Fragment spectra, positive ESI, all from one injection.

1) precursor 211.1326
71.049	12	C4H7O+ (C8H12O2 lost)
93.070	11	C7H9+ (C5H10O3 lost)
95.049	23	C6H7O+ (C6H12O2 lost)
99.044	100	C5H7O2+ (C7H12O lost)
100.047	6
107.085	7	C8H11+ (C4H8O3 lost)
109.065	23	C7H9O+ (C5H10O2 lost)
133.101	12	C10H13+ (C2H6O3 lost)
135.080	35	C9H11O+ (C3H8O2 lost)
151.112	11	C10H15O+ (C2H4O2 lost)
153.091	13	C9H13O2+ (C3H6O lost)
167.070	8	C9H11O3+ (C3H8 lost)
169.122	23	C10H17O2+ (C2H2O lost)
175.112	7	C12H15O+ (2 H2O lost)
ID: Ion formula C12H19O3+; adduct and structure open. Confidence 1.00. RT 105 s.

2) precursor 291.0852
95.049	7	C6H7O+ (C9H8O5 lost)
99.044	15
107.085	9
123.044	53	C7H7O2+ (C8H8O4 lost)
125.096	18
139.039	100	C7H7O3+ (C8H8O3 lost)
140.042	8
141.091	7
143.106	11
147.044	21	C9H7O2+ (C6H8O4 lost)
165.054	17	C9H9O3+ (C6H6O3 lost)
207.065	8	C11H11O4+ (C4H4O2 lost)
257.138	8
291.089	7	C15H15O6+ (precursor)
ID: Level 3: C15H14O6 | [M+H]+ | epicatechin or isomer | Oc1cc(O)c2c(c1)OC(c1ccc(O)c(O)c1)C(O)C2 Could also be 3`,4,4`,5,7-Pentahydroxyflavan (Oc1cc(O)c2c(c1)OC(c1ccc(O)c(O)c1)CC2O). Compound class: Phenylpropanoids and polyketides > Flavonoids. RT 108 s.

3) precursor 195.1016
95.049	8	C6H7O+ (C5H8O2 lost)
105.070	7	C8H9+ (C3H6O3 lost)
107.049	100	C7H7O+ (C4H8O2 lost)
113.964	9
135.080	43	C9H11O+ (C2H4O2 lost)
137.060	8	C8H9O2+ (C3H6O lost)
151.039	10	C8H7O3+ (C3H8 lost)
154.062	7
163.075	58	C10H11O2+ (CH4O lost)
164.079	8
167.070	60	C9H11O3+ (C2H4 lost)
179.070	12	C10H11O3+ (CH4 lost)
180.078	10
195.102	80	C11H15O3+ (precursor)
ID: Ion formula C11H15O3+; adduct and structure open. Confidence 1.00. RT 109 s.

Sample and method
Organism: Homo sapiens
MS platform: Q Exactive
Preparation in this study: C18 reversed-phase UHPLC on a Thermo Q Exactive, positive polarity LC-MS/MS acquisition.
Material: feces
Method: C18 RP-UHPLC, positive mode, Q Exactive
Dataset: ONR HumanStudy
Tags: Sleep
